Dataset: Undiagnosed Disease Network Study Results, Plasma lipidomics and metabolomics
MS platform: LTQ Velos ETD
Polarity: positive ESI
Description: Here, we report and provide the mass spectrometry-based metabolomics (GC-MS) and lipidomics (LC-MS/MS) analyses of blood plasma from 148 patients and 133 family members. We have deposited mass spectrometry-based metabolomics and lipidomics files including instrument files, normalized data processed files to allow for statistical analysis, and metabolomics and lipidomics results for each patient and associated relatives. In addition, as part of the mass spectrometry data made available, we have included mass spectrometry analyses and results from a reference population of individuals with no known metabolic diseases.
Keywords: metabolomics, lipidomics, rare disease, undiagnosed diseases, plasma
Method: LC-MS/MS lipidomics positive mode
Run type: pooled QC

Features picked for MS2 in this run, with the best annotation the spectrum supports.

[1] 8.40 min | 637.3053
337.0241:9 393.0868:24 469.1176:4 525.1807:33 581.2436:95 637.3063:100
Level 4: C29H48O15 | [M+H]+.
Annotated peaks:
337.0241: C7H13O15+
393.0868: C11H21O15+
525.1807: C21H33O15+ (C8H16 lost)
581.2436: C25H41O15+ (C4H8 lost)
637.3063: precursor

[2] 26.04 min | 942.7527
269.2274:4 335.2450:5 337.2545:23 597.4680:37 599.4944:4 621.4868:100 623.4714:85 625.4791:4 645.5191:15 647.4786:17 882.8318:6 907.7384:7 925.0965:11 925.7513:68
Ion formula C61H100NO6+; adduct and structure open. Likely class: Glycerolipids. Estimated probability 0.92.
Annotated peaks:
269.2274: C20H29+
597.4680: C42H61O2+
621.4868: C41H65O4+
623.4714: C43H61NO2+•
925.7513: C61H99NO5+•

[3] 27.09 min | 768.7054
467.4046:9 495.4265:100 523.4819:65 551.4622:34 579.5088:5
Ion formula C47H94NO6+; adduct and structure open. Estimated probability 0.98.

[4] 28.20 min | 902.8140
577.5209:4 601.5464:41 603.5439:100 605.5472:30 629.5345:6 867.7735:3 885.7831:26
Ion formula C57H108NO6+; adduct and structure open. Estimated probability 1.00.
